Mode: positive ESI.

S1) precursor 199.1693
55.0546 12 C4H7+
58.9430 10
69.0703 100 C5H9+
74.0968 12
76.9535 7
83.0859 5 C6H11+
104.9487 27
106.9643 17
111.1174 35 C8H15+
152.9700 8
What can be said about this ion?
Ion formula C12H23O2+; adduct and structure open. Eluted at 9.0 min. Energy setting: 35.

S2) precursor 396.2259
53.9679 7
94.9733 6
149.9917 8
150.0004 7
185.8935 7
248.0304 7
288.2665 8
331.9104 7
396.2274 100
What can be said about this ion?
Unknown. Eluted at 9.1 min. Energy setting: 35.

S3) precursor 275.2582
57.0702 28 C4H9+
59.0495 100 C3H7O+
69.0702 5 C5H9+
71.0859 68 C5H11+
83.0859 4
85.1016 55 C6H13+
99.1170 3
117.0914 4 C6H13O2+
135.1019 2
What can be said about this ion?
C16H35O3+; most likely C16H34O3 as [M+H]+. No structure assigned. Eluted at 9.1 min. Energy setting: 35.
Structure candidates for C16H34O3 [M+H]+, most likely first: 1-(1-decoxypropan-2-yloxy)propan-2-ol, CCCCCCCCCCOCC(C)OCC(C)O, p=11% | CC(C)CCCC(C)CCOCC(C)OCC(C)O (in silico), p=8% | none of these, p=81%

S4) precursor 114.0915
55.0181 2 C3H3O+
55.0546 5 C4H7+
67.0546 2 C5H7+
68.0498 2 C4H6N+
69.0703 13 C5H9+
79.0547 14 C6H7+
96.0813 7 C6H10N+
97.0652 1 C6H9O+
111.0536 1
114.0919 100 precursor
What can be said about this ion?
Ion formula C6H12NO+; adduct and structure open. Eluted at 9.1 min. Energy setting: 35.

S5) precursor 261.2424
57.0703 34 C4H9+
59.0495 100 C3H7O+
71.0859 29 C5H11+
85.1016 19 C6H13+
103.0758 37 C5H11O2+
121.0862 3
What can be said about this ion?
C15H33O3+; most likely C15H32O3 as [M+H]+. No structure assigned. Eluted at 9.1 min. Energy setting: 35.
Structure candidates for C15H32O3 [M+H]+, most likely first: 1-[2-(2-methoxyethoxy)ethoxy]decane, CCCCCCCCCCOCCOCCOC, p=45% | none of these, p=55%

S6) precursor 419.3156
57.0703 32 C4H9+
71.0860 65 C5H11+
80.9480 4
85.1016 40 C6H13+
119.0497 26 C8H7O+
149.0239 100 C8H5O3+
161.9514 5
167.0339 5 C8H7O4+
220.1729 4
374.2479 5
What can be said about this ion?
Formula C26H42O4 ([M+H]+), rings plus double bonds: 6. No structure assigned. Eluted at 9.1 min. Energy setting: 35.

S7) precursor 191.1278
57.0701 5 C4H9+
73.0288 100 C3H5O2+
117.0705 2
145.1017 8
Identity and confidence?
C9H19O4+; most likely C9H18O4 as [M+H]+. No structure assigned. Eluted at 9.1 min. Energy setting: 35.
Structure candidates for C9H18O4 [M+H]+, most likely first: 2-(2-butoxyethoxy)ethyl formate, CCCCOCCOCCOC=O, p=26% | none of these, p=74%

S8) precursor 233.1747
51.0157 4
57.0339 100 C3H5O+
59.0495 30 C3H7O+
59.9789 4
68.0480 4
81.0702 7 C6H9+
98.1357 4
115.0757 5 C6H11O2+
146.1217 4
159.1174 7
What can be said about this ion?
Ion formula C12H25O4+; adduct and structure open. Eluted at 9.1 min. Energy setting: 35.
Structure candidates, most likely first: C=CCOCC(C)OCC(C)OCC(C)O as [M+H]+, p=5% | Tetrapropylene glycol, CC(O)COC(C)COC(C)COC(C)CO as [M+H-H2O]+, p=5% | none of these, p=90%

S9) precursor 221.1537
57.0702 61 C4H9+
91.0545 74 C7H7+
111.0807 94 C7H11O+
119.0859 89 C9H11+
121.0649 60 C8H9O+
121.1017 69 C9H13+
137.0964 73 C9H13O+
165.0911 63 C10H13O2+
193.1594 95 C13H21O+
221.1541 100 precursor
What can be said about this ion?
Ion formula C14H21O2+; adduct and structure open. Eluted at 9.1 min. Energy setting: 35.

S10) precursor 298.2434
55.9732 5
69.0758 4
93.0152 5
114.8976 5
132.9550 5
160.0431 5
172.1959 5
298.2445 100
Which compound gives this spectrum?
No annotation. Eluted at 9.1 min. Energy setting: 35.

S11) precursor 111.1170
55.0545 67 C4H7+
58.0187 46
69.0701 100 C5H9+
77.9729 47
106.9076 44
What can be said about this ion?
Ion formula C8H15+; adduct and structure open. Eluted at 9.1 min. Energy setting: 35.

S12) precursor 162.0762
70.0656 10 C4H8N+
73.0288 100 C3H5O2+
116.0712 21 C5H10NO2+
162.0766 3 precursor
Identity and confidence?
Ion formula C6H12NO4+; adduct and structure open. Eluted at 9.1 min. Energy setting: 35.

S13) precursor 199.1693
55.0546 16 C4H7+
58.9431 9
69.0703 100 C5H9+
74.0969 12
76.9534 6
83.0858 5 C6H11+
104.9485 24
106.9642 14
111.1173 30 C8H15+
152.9698 9
Annotation?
Ion formula C12H23O2+; adduct and structure open. Eluted at 9.1 min. Energy setting: 35.

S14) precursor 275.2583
57.0702 26 C4H9+
59.0495 100 C3H7O+
69.0703 5 C5H9+
71.0859 58 C5H11+
85.1016 48 C6H13+
97.1017 2
117.0915 6 C6H13O2+
What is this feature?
C16H35O3+; most likely C16H34O3 as [M+H]+. No structure assigned. Eluted at 9.1 min. Energy setting: 35.
Structure candidates for C16H34O3 [M+H]+, most likely first: 1-(1-decoxypropan-2-yloxy)propan-2-ol, CCCCCCCCCCOCC(C)OCC(C)O, p=11% | CC(C)CCCC(C)CCOCC(C)OCC(C)O (in silico), p=8% | none of these, p=81%

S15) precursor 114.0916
55.0180 2 C3H3O+
55.0546 5 C4H7+
67.0545 2 C5H7+
68.0497 2 C4H6N+
69.0703 13 C5H9+
72.0810 2 C4H10N+
79.0546 15 C6H7+
96.0812 8 C6H10N+
97.0653 2 C6H9O+
114.0918 100 precursor
Annotation?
Ion formula C6H12NO+; adduct and structure open. Eluted at 9.1 min. Energy setting: 35.

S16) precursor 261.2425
57.0702 37 C4H9+
59.0495 100 C3H7O+
71.0859 26 C5H11+
85.1016 18 C6H13+
103.0758 36 C5H11O2+
121.0863 3
What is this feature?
C15H33O3+; most likely C15H32O3 as [M+H]+. No structure assigned. Class: Organooxygen compounds. Eluted at 9.2 min. Energy setting: 35.
Structure candidates for C15H32O3 [M+H]+, most likely first: 1-[2-(2-methoxyethoxy)ethoxy]decane, CCCCCCCCCCOCCOCCOC, p=45% | none of these, p=55%

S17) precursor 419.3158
57.0702 27 C4H9+
71.0859 51 C5H11+
85.1016 28 C6H13+
119.0496 56 C8H7O+
123.9099 4
145.1518 3
149.0238 100 C8H5O3+
236.8879 4
263.8338 3
What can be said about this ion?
Level 4: C26H42O4 | [M+H]+. Eluted at 9.2 min. Energy setting: 35.

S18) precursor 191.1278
55.0545 3
57.0703 10 C4H9+
59.0495 30 C3H7O+
73.0288 100 C3H5O2+
91.0545 3
105.0702 3
129.0702 3
130.0780 4
145.1015 6
173.0965 11
What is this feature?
C9H19O4+; most likely C9H18O4 as [M+H]+. No structure assigned. Eluted at 9.2 min. Energy setting: 35.
Structure candidates for C9H18O4 [M+H]+, most likely first: 2-(2-butoxyethoxy)ethyl formate, CCCCOCCOCCOC=O, p=25% | none of these, p=75%

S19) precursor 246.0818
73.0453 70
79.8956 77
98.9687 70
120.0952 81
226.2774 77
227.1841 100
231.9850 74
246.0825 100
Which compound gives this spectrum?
No confident match or formula. Eluted at 9.2 min. Energy setting: 35.

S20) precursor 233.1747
57.0339 100 C3H5O+
59.0496 29 C3H7O+
69.0703 4 C5H9+
72.0448 7
76.0821 4
81.0703 5 C6H9+
115.0758 6 C6H11O2+
141.0661 7
155.9405 4
221.1897 5
What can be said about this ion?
Ion formula C12H25O4+; adduct and structure open. Eluted at 9.2 min. Energy setting: 35.
Structure candidates, most likely first: C=CCOCC(C)OCC(C)OCC(C)O as [M+H]+, p=5% | Tetrapropylene glycol, CC(O)COC(C)COC(C)COC(C)CO as [M+H-H2O]+, p=5% | none of these, p=90%

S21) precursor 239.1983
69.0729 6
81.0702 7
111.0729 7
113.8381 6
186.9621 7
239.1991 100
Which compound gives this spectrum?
Not annotated. Eluted at 9.2 min. Energy setting: 35.

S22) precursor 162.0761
70.0656 10 C4H8N+
73.0289 100 C3H5O2+
116.0711 24 C5H10NO2+
162.0766 3 precursor
Identity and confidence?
Ion formula C6H12NO4+; adduct and structure open. Eluted at 9.2 min. Energy setting: 35.

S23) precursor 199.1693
55.0546 14 C4H7+
58.9428 8
69.0703 100 C5H9+
74.0969 9
76.9534 7
83.0857 5 C6H11+
104.9487 21
106.9643 16
111.1173 36 C8H15+
152.9694 8
What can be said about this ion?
Ion formula C12H23O2+; adduct and structure open. Eluted at 9.2 min. Energy setting: 35.

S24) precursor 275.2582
57.0703 29 C4H9+
59.0495 100 C3H7O+
69.0702 6 C5H9+
71.0859 65 C5H11+
76.0397 17
77.0430 2
83.0858 3
85.1016 53 C6H13+
97.1015 2
117.0915 6 C6H13O2+
What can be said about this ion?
C16H35O3+; most likely C16H34O3 as [M+H]+. No structure assigned. Eluted at 9.2 min. Energy setting: 35.
Structure candidates for C16H34O3 [M+H]+, most likely first: 1-(1-decoxypropan-2-yloxy)propan-2-ol, CCCCCCCCCCOCC(C)OCC(C)O, p=11% | CC(C)CCCC(C)CCOCC(C)OCC(C)O (in silico), p=8% | none of these, p=81%

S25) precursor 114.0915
55.0181 2 C3H3O+
55.0544 5 C4H7+
69.0703 16 C5H9+
72.0811 2 C4H10N+
77.0389 2
79.0546 17 C6H7+
96.0813 9 C6H10N+
97.0493 1
97.0653 2 C6H9O+
114.0918 100 precursor
Identity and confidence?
Ion formula C6H12NO+; adduct and structure open. Eluted at 9.2 min. Energy setting: 35.

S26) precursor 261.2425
57.0703 32 C4H9+
59.0495 100 C3H7O+
69.0701 3
71.0860 23 C5H11+
85.1016 17 C6H13+
103.0759 35 C5H11O2+
Best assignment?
C15H33O3+; most likely C15H32O3 as [M+H]+. No structure assigned. Eluted at 9.2 min. Energy setting: 35.
Structure candidates for C15H32O3 [M+H]+, most likely first: 1-[2-(2-methoxyethoxy)ethoxy]decane, CCCCCCCCCCOCCOCCOC, p=45% | none of these, p=55%

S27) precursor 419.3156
57.0702 29 C4H9+
71.0859 60 C5H11+
85.1017 39 C6H13+
119.0496 78 C8H7O+
123.8785 4
149.0240 100 C8H5O3+
167.0346 5 C8H7O4+
192.1552 4
265.1079 5
417.1479 4
Annotation?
C26H43O4+ fits the precursor and fragments; [M+H]+ of C26H42O4. Structure not assigned. Eluted at 9.3 min. Energy setting: 35.

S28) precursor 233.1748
55.0544 5 C4H7+
57.0339 100 C3H5O+
59.0495 37 C3H7O+
72.0446 6
73.0287 5 C3H5O2+
80.9482 5
81.0702 9 C6H9+
115.0755 5 C6H11O2+
150.0325 4
159.1174 7
What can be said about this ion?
Ion formula C12H25O4+; adduct and structure open. Eluted at 9.3 min. Energy setting: 35.
Structure candidates, most likely first: C=CCOCC(C)OCC(C)OCC(C)O as [M+H]+, p=5% | Tetrapropylene glycol, CC(O)COC(C)COC(C)COC(C)CO as [M+H-H2O]+, p=5% | none of these, p=90%

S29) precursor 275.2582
57.0702 29 C4H9+
59.0495 100 C3H7O+
69.0701 5 C5H9+
71.0859 62 C5H11+
83.0858 3
85.1016 51 C6H13+
117.0915 6 C6H13O2+
What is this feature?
C16H35O3+; most likely C16H34O3 as [M+H]+. No structure assigned. Eluted at 9.3 min. Energy setting: 35.
Structure candidates for C16H34O3 [M+H]+, most likely first: 1-(1-decoxypropan-2-yloxy)propan-2-ol, CCCCCCCCCCOCC(C)OCC(C)O, p=11% | CC(C)CCCC(C)CCOCC(C)OCC(C)O (in silico), p=8% | none of these, p=81%

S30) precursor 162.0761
70.0656 11 C4H8N+
73.0288 100 C3H5O2+
116.0711 23 C5H10NO2+
162.0765 2 precursor
Annotation?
Ion formula C6H12NO4+; adduct and structure open. Eluted at 9.3 min. Energy setting: 35.

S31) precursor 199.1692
55.0546 19 C4H7+
58.9430 10
69.0703 100 C5H9+
74.0968 11
76.9534 6
83.0857 6 C6H11+
104.9486 20
106.9643 18
111.1173 33 C8H15+
152.9698 10
Identity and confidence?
Ion formula C12H23O2+; adduct and structure open. Eluted at 9.3 min. Energy setting: 35.

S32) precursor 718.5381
57.0700 5 C4H9+
69.0701 5 C5H9+
71.0857 6 C5H11+
81.0704 7 C6H9+
83.0858 6 C6H11+
95.0859 10 C7H11+
97.1015 4
109.1014 5 C8H13+
121.1014 4 C9H13+
577.5212 100 C37H69O4+
Which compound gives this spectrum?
Lipid: PE 34:1 (C39H76NO8P, [M+H]+). Eluted at 9.3 min. Energy setting: 35.

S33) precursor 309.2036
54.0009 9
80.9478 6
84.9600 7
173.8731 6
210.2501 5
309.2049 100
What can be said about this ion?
Unknown. Eluted at 9.3 min. Energy setting: 35.

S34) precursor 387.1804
69.0339 3
93.0703 4
105.0705 100 C8H9+
121.0653 7 C8H9O+
Identity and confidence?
Ion formula C22H27O6+; adduct and structure open. Eluted at 9.3 min. Energy setting: 35.

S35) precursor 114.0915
55.0182 2 C3H3O+
55.0546 8 C4H7+
67.0545 2 C5H7+
69.0703 12 C5H9+
72.0810 2 C4H10N+
79.0546 15 C6H7+
95.0495 1
96.0812 8 C6H10N+
97.0651 3 C6H9O+
114.0919 100 precursor
Identity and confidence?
Ion formula C6H12NO+; adduct and structure open. Eluted at 9.3 min. Energy setting: 35.

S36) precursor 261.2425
57.0703 35 C4H9+
59.0495 100 C3H7O+
71.0860 27 C5H11+
85.1017 19 C6H13+
103.0759 30 C5H11O2+
121.0864 3
Which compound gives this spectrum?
C15H33O3+; most likely C15H32O3 as [M+H]+. No structure assigned. Eluted at 9.3 min. Energy setting: 35.
Structure candidates for C15H32O3 [M+H]+, most likely first: 1-[2-(2-methoxyethoxy)ethoxy]decane, CCCCCCCCCCOCCOCCOC, p=45% | none of these, p=55%

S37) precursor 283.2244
57.0700 5 C4H9+
69.0701 3 C5H9+
83.0858 2 C6H11+
93.0702 3 C7H9+
95.0856 3 C7H11+
109.1014 2 C8H13+
119.0493 5
121.1020 2 C9H13+
217.2446 2
283.2254 100 precursor
Which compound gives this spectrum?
C15H32NaO3+; most likely C15H32O3 as [M+Na]+. No structure assigned. Class: Organooxygen compounds. This ion alone may not settle the call. Eluted at 9.3 min. Energy setting: 35.

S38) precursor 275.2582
57.0702 27 C4H9+
59.0495 100 C3H7O+
69.0702 5 C5H9+
70.0655 8
71.0860 70 C5H11+
85.1016 53 C6H13+
88.0762 9
106.0865 5
117.0916 7 C6H13O2+
257.2682 4
Which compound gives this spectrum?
C16H35O3+; most likely C16H34O3 as [M+H]+. No structure assigned. Eluted at 9.4 min. Energy setting: 35.
Structure candidates for C16H34O3 [M+H]+, most likely first: 1-(1-decoxypropan-2-yloxy)propan-2-ol, CCCCCCCCCCOCC(C)OCC(C)O, p=11% | CC(C)CCCC(C)CCOCC(C)OCC(C)O (in silico), p=8% | none of these, p=81%

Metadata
Source: Vibrio cholerae
MS platform: Thermo Fusion Orbitrap
Run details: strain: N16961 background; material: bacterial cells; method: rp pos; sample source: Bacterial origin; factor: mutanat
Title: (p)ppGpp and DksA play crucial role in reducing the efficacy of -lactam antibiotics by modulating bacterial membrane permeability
